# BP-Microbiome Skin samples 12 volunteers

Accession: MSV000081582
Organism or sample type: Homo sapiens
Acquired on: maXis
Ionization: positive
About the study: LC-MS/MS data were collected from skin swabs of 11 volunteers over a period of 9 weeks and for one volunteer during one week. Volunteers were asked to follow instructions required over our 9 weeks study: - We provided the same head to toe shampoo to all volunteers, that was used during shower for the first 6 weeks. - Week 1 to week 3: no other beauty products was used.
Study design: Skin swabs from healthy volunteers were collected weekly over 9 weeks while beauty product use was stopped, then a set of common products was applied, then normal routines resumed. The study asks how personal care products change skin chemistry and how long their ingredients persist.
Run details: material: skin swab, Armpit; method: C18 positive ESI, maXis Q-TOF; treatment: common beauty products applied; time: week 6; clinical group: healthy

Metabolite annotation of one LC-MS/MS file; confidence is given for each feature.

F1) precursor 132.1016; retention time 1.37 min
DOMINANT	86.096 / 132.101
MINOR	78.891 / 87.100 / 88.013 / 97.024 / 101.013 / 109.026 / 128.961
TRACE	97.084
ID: C6H14NO2+; most likely C6H13NO2 as [M+H]+. No structure assigned.
Peaks: 86.096 C5H12N+ (CH2O2 lost) | 132.101 precursor
Possible structures for C6H13NO2 [M+H]+ (probability): Leucine, CC(C)CC(N)C(=O)O 0.26 | not listed 0.74

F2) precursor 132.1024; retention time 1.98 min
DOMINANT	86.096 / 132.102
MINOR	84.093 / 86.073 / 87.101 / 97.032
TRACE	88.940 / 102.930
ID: C6H14NO2+; most likely C6H13NO2 as [M+H]+. No structure assigned. Class: Carboxylic acids and derivatives.
Peaks: 86.096 C5H12N+ (CH2O2 lost) | 132.102 precursor
Possible structures for C6H13NO2 [M+H]+ (probability): Leucine, CC(C)CC(N)C(=O)O 0.26 | Isoleucine, CCC(C)C(N)C(=O)O 0.04 | not listed 0.70

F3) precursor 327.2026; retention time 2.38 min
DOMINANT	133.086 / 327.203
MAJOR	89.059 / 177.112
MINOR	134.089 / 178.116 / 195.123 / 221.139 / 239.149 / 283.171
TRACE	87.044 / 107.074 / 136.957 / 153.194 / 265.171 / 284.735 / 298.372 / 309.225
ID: heptaethylene glycol, OCCOCCOCCOCCOCCOCCOCCO; C14H30O8, [M+H]+. No standard was run.
Peaks: 89.059 C4H9O2+ | 133.086 C6H13O3+ | 177.112 C8H17O4+ | 195.123 C8H19O5+ | 221.139 C10H21O5+ | 239.149 C10H23O6+ (C4H8O2 lost) | 327.203 precursor
Possible structures for C14H30O8 [M+H]+ (probability): heptaethylene glycol, OCCOCCOCCOCCOCCOCCOCCO 0.93 | not listed 0.07

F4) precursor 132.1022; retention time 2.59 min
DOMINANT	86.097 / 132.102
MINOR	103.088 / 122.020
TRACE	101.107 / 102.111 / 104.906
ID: C6H14NO2+; most likely C6H13NO2 as [M+H]+. No structure assigned. Class: Carboxylic acids and derivatives.
Peaks: 86.097 C5H12N+ (CH2O2 lost) | 132.102 precursor
Possible structures for C6H13NO2 [M+H]+ (probability): Isoleucine, CCC(C)C(N)C(=O)O 0.15 | Leucine, CC(C)CC(N)C(=O)O 0.05 | not listed 0.80

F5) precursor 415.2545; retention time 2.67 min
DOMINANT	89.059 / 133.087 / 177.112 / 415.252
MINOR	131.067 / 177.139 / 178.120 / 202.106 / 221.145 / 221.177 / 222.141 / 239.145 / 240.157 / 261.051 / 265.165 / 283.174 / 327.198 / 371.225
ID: Formula C18H38O10, ion [M+H]+. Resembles Nonaethylene glycol (OCCOCCOCCOCCOCCOCCOCCOCCOCCO) but not peak for peak; possibly an isomer.
Peaks: 89.059 C4H9O2+ | 133.087 C6H13O3+ | 177.112 C8H17O4+ | 265.165 C12H25O6+ | 283.174 C12H27O7+ | 371.225 C16H35O9+ (C2H4O lost) | 415.252 precursor

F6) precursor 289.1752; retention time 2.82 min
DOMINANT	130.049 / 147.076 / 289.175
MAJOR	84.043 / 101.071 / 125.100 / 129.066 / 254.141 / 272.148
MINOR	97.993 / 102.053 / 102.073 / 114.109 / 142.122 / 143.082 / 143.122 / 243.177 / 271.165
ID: C13H25N2O5+; most likely C13H24N2O5 as [M+H]+. No structure assigned.
Peaks: 84.043 C4H6NO+ | 101.071 C4H9N2O+ | 129.066 C5H9N2O2+ | 130.049 C5H8NO3+ | 142.122 C8H16NO+ | 143.082 C6H11N2O2+ | 147.076 C5H11N2O3+ | 254.141 C13H20NO4+ (H2O + NH3 lost) | 271.165 C13H23N2O4+ (H2O lost) | 272.148 C13H22NO5+ (NH3 lost) | 289.175 precursor
Possible structures for C13H24N2O5 [M+H]+ (probability): 5-amino-2-(3-hydroxyoctanoylamino)-5-oxopentanoic acid, CCCCCC(O)CC(=O)NC(CCC(N)=O)C(=O)O (in silico) 0.18 | CCCCC(C)(O)CC(=O)NC(CCC(N)=O)C(=O)O 0.06 | not listed 0.76

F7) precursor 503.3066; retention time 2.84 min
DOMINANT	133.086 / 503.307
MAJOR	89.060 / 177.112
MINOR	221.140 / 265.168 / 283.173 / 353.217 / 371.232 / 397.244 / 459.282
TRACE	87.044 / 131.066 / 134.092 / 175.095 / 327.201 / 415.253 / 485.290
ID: [M+H]+ of C22H46O12. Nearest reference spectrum undecaethylene glycol, OCCOCCOCCOCCOCCOCCOCCOCCOCCOCCOCCO; the fit is partial, so an isomer is as likely.
Peaks: 87.044 C4H7O2+ | 89.060 C4H9O2+ | 133.086 C6H13O3+ | 175.095 C8H15O4+ | 177.112 C8H17O4+ | 221.140 C10H21O5+ | 283.173 C12H27O7+ | 327.201 C14H31O8+ | 459.282 C20H43O11+ (C2H4O lost) | 503.307 precursor

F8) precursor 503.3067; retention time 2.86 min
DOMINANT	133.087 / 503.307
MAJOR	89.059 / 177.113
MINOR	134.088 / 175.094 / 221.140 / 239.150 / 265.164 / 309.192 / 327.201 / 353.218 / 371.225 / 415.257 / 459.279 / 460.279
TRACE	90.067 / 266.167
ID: Formula C22H46O12, ion [M+H]+. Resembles undecaethylene glycol (OCCOCCOCCOCCOCCOCCOCCOCCOCCOCCOCCO) but not peak for peak; possibly an isomer.
Peaks: 89.059 C4H9O2+ | 133.087 C6H13O3+ | 177.113 C8H17O4+ | 239.150 C10H23O6+ | 265.164 C12H25O6+ | 327.201 C14H31O8+ | 503.307 precursor

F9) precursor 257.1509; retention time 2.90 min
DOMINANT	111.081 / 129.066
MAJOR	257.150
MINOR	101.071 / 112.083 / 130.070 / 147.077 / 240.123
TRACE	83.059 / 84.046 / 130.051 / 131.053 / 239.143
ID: C12H21N2O4+; most likely C12H20N2O4 as [M+H]+. No structure assigned.
Peaks: 101.071 C4H9N2O+ | 111.081 C7H11O+ | 129.066 C5H9N2O2+ | 147.077 C5H11N2O3+ | 240.123 C12H18NO4+ (NH3 lost) | 257.150 precursor
Possible structures for C12H20N2O4 [M+H]+ (probability): N(2)-[(2E)-3-methylhex-2-enoyl]-glutamine, CCCC(C)=CC(=O)NC(CCC(N)=O)C(=O)O 0.30 | not listed 0.70

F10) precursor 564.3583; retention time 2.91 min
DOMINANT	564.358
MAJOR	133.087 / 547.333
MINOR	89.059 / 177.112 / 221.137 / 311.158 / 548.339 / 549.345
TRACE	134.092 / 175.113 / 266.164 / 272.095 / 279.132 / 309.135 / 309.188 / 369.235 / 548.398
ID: Ion formula C24H54NO13+; adduct and structure open.
Peaks: 89.059 C4H9O2+ | 177.112 C8H17O4+ | 221.137 C10H21O5+ | 272.095 C8H18NO9+ | 309.135 C16H21O6+ | 309.188 C14H29O7+ | 547.333 C24H51O13+ (NH3 lost) | 564.358 precursor

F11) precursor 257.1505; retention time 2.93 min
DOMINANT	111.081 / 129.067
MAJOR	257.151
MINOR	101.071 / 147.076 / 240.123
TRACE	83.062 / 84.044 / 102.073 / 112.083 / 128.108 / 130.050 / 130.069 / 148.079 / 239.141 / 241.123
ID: C12H21N2O4+; most likely C12H20N2O4 as [M+H]+. No structure assigned. Class: Carboxylic acids and derivatives.
Peaks: 101.071 C4H9N2O+ | 111.081 C7H11O+ | 129.067 C5H9N2O2+ | 147.076 C5H11N2O3+ | 240.123 C12H18NO4+ (NH3 lost) | 257.151 precursor
Possible structures for C12H20N2O4 [M+H]+ (probability): N(2)-[(2E)-3-methylhex-2-enoyl]-glutamine, CCCC(C)=CC(=O)NC(CCC(N)=O)C(=O)O 0.30 | not listed 0.70

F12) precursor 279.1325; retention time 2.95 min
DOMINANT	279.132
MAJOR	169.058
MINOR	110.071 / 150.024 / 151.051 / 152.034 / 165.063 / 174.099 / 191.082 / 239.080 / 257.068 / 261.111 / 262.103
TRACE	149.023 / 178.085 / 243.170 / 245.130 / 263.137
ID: C12H20N2NaO4+; most likely C12H20N2O4 as [M+Na]+. No structure assigned. This ion alone may not settle the call.
Peaks: 149.023 C8H5O3+ | 152.034 C7H6NO3+ | 165.063 C6H10N2NaO2+ | 169.058 C5H10N2NaO3+ | 191.082 C10H11N2O2+ (C2H9NaO2 lost) | 262.103 C12H17NNaO4+ (NH3 lost) | 279.132 precursor

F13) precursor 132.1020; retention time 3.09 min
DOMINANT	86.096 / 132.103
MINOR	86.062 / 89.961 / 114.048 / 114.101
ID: C6H14NO2+; most likely C6H13NO2 as [M+H]+. No structure assigned. Class: Carboxylic acids and derivatives.
Peaks: 86.096 C5H12N+ (CH2O2 lost) | 132.103 precursor

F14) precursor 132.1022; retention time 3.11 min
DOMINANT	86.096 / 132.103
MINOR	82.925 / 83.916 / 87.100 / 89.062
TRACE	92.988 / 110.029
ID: C6H14NO2+; most likely C6H13NO2 as [M+H]+. No structure assigned.
Peaks: 86.096 C5H12N+ (CH2O2 lost) | 132.103 precursor
Possible structures for C6H13NO2 [M+H]+ (probability): Leucine, CC(C)CC(N)C(=O)O 0.26 | Isoleucine, CCC(C)C(N)C(=O)O 0.04 | not listed 0.70

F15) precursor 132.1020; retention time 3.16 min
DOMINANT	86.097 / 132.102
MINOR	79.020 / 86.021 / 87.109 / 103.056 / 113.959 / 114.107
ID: C6H14NO2+; most likely C6H13NO2 as [M+H]+. No structure assigned. Class: Carboxylic acids and derivatives.
Peaks: 86.097 C5H12N+ (CH2O2 lost) | 132.102 precursor
Possible structures for C6H13NO2 [M+H]+ (probability): Isoleucine, CCC(C)C(N)C(=O)O 0.14 | Leucine, CC(C)CC(N)C(=O)O 0.05 | not listed 0.81

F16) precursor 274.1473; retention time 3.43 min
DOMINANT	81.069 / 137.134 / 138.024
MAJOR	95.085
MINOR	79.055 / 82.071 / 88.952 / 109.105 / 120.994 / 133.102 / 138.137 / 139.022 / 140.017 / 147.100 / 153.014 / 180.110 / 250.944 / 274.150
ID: C13H24NO3S+; most likely C13H23NO3S as [M+H]+. No structure assigned.
Peaks: 79.055 C6H7+ | 81.069 C6H9+ | 95.085 C7H11+ | 120.994 C3H5O3S+ | 133.102 C10H13+ | 137.134 C10H17+ | 139.022 C7H7OS+ | 140.017 C6H6NOS+ | 147.100 C7H15O3+ | 274.150 precursor
Possible structures for C13H23NO3S [M+H]+ (probability): CC1(C)C2CCC1(C)C(NC(=O)CS(C)(=O)=O)C2 (in silico) 0.14 | not listed 0.86

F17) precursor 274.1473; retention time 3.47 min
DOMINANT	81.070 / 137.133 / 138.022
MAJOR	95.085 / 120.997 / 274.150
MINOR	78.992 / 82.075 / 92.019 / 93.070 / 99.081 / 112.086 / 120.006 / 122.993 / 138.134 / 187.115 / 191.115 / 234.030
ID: C13H24NO3S+; most likely C13H23NO3S as [M+H]+. No structure assigned.
Peaks: 81.070 C6H9+ | 93.070 C7H9+ | 95.085 C7H11+ | 99.081 C6H11O+ | 137.133 C10H17+ | 138.022 C3H8NO3S+ | 187.115 C10H19OS+ (C3H5NO2 lost) | 274.150 precursor
Possible structures for C13H23NO3S [M+H]+ (probability): CC1(C)C2CCC1(C)C(NC(=O)CS(C)(=O)=O)C2 (in silico) 0.14 | not listed 0.86

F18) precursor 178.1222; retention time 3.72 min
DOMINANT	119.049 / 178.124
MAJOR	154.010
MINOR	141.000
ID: Ion formula C11H16NO+; adduct and structure open.
Peaks: 119.049 C8H7O+ (C3H9N lost) | 178.124 precursor

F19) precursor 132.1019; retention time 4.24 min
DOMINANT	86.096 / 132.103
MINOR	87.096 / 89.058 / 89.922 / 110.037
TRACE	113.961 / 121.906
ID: C6H14NO2+; most likely C6H13NO2 as [M+H]+. No structure assigned.
Peaks: 86.096 C5H12N+ (CH2O2 lost) | 89.058 C4H9O2+ (C2H5N lost) | 132.103 precursor
Possible structures for C6H13NO2 [M+H]+ (probability): Leucine, CC(C)CC(N)C(=O)O 0.30 | Isoleucine, CCC(C)C(N)C(=O)O 0.07 | not listed 0.63

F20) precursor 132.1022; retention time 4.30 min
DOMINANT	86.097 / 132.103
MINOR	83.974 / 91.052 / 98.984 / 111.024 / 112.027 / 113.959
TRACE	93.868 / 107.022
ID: C6H14NO2+; most likely C6H13NO2 as [M+H]+. No structure assigned. Class: Carboxylic acids and derivatives.
Peaks: 86.097 C5H12N+ (CH2O2 lost) | 132.103 precursor
Possible structures for C6H13NO2 [M+H]+ (probability): Leucine, CC(C)CC(N)C(=O)O 0.29 | Isoleucine, CCC(C)C(N)C(=O)O 0.04 | not listed 0.67

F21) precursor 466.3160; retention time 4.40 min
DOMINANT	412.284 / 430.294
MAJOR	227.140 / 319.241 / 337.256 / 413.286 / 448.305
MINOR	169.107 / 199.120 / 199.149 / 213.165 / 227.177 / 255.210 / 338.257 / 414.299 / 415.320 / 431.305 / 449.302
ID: Level 3: C26H43NO6 | [M+H]+ | glycocholic acid or isomer | CC(CCC(=O)NCC(=O)O)C1CCC2C3C(O)CC4CC(O)CCC4(C)C3CC(O)C12C.
Peaks: 199.149 C15H19+ | 213.165 C16H21+ | 319.241 C24H31+ | 337.256 C17H37O6+ | 412.284 C26H38NO3+ (3 H2O lost) | 430.294 C26H40NO4+ (2 H2O lost) | 448.305 C26H42NO5+ (H2O lost)

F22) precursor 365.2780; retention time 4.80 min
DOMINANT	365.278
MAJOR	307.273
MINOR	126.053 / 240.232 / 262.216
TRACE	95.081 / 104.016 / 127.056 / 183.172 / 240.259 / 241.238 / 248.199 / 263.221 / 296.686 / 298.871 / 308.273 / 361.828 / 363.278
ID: [M+Na]+ of C19H38N2O3: Lauramidopropyl betaine, CCCCCCCCCCCC(=O)NCCC[N+](C)(C)CC(=O)[O-], or an isomer much like it. Class: Carboxylic acids and derivatives.
Peaks: 126.053 C4H9NNaO2+ | 240.232 C15H30NO+ | 365.278 precursor
Possible structures for C19H38N2O3 [M+Na]+ (probability): Lauramidopropyl betaine, CCCCCCCCCCCC(=O)NCCC[N+](C)(C)CC(=O)[O-] 0.92 | not listed 0.08

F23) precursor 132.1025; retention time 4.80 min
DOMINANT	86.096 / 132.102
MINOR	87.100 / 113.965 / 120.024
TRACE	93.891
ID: C6H14NO2+; most likely C6H13NO2 as [M+H]+. No structure assigned.
Peaks: 86.096 C5H12N+ (CH2O2 lost) | 132.102 precursor
Possible structures for C6H13NO2 [M+H]+ (probability): Leucine, CC(C)CC(N)C(=O)O 0.31 | Isoleucine, CCC(C)C(N)C(=O)O 0.07 | not listed 0.62

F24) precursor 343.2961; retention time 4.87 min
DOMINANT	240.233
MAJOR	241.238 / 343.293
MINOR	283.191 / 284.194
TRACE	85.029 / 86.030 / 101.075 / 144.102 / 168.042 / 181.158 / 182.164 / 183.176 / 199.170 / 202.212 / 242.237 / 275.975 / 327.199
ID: Ion formula C19H39N2O3+; adduct and structure open.
Peaks: 85.029 C4H5O2+ | 240.233 C15H30NO+ | 343.293 precursor

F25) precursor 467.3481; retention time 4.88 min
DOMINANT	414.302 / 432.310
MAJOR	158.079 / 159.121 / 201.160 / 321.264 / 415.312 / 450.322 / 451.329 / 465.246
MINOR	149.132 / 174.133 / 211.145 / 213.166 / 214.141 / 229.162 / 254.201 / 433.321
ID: [M+NH4]+ of C26H43NO5: Glycoursodeoxycholic acid, CC(CCC(=O)NCC(=O)O)C1CCC2C3C(O)CC4CC(O)CCC4(C)C3CCC12C, or an isomer much like it. Class: Steroids and steroid derivatives.
Peaks: 149.132 C11H17+ | 201.160 C10H21N2O2+ | 211.145 C11H19N2O2+ | 321.264 C17H37O5+ | 414.302 C26H40NO3+ (2 H2O + NH3 lost) | 432.310 C26H42NO4+ (H2O + NH3 lost) | 450.322 C26H44NO5+ (NH3 lost)
Possible structures for C26H43NO5 [M+NH4]+ (probability): Glycoursodeoxycholic acid, CC(CCC(=O)NCC(=O)O)C1CCC2C3C(O)CC4CC(O)CCC4(C)C3CCC12C 0.45 | glycodeoxycholic acid, CC(CCC(=O)NCC(=O)O)C1CCC2C3CCC4CC(O)CCC4(C)C3CC(O)C12C 0.17 | Glycohyodeoxycholic acid, CC(CCC(=O)NCC(=O)O)C1CCC2C3CC(O)C4CC(O)CCC4(C)C3CCC12C 0.06 | not listed 0.32

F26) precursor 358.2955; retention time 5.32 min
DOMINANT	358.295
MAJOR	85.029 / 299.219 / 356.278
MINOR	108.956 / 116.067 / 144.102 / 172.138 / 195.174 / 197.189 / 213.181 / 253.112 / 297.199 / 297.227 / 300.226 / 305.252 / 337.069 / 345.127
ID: acylcarnitine; CAR 13:0; C20H39NO4; [M+H]+.
Peaks: 85.029 C4H5O2+ | 144.102 C7H14NO2+ | 195.174 C13H23O+ | 197.189 C13H25O+ | 299.219 C17H31O4+ (C3H9N lost) | 358.295 precursor

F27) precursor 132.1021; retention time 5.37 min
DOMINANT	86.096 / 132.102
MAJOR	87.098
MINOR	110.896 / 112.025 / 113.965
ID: C6H14NO2+; most likely C6H13NO2 as [M+H]+. No structure assigned.
Peaks: 86.096 C5H12N+ (CH2O2 lost) | 132.102 precursor
Possible structures for C6H13NO2 [M+H]+ (probability): Leucine, CC(C)CC(N)C(=O)O 0.26 | Isoleucine, CCC(C)C(N)C(=O)O 0.03 | not listed 0.71

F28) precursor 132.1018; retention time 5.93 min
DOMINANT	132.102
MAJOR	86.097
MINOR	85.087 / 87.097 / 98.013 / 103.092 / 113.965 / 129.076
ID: C6H14NO2+; most likely C6H13NO2 as [M+H]+. No structure assigned.
Peaks: 86.097 C5H12N+ (CH2O2 lost) | 132.102 precursor
Possible structures for C6H13NO2 [M+H]+ (probability): Leucine, CC(C)CC(N)C(=O)O 0.29 | Isoleucine, CCC(C)C(N)C(=O)O 0.07 | not listed 0.64

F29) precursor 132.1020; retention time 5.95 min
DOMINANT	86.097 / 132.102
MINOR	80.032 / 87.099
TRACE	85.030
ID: C6H14NO2+; most likely C6H13NO2 as [M+H]+. No structure assigned.
Peaks: 86.097 C5H12N+ (CH2O2 lost) | 132.102 precursor
Possible structures for C6H13NO2 [M+H]+ (probability): Leucine, CC(C)CC(N)C(=O)O 0.26 | Isoleucine, CCC(C)C(N)C(=O)O 0.05 | not listed 0.69
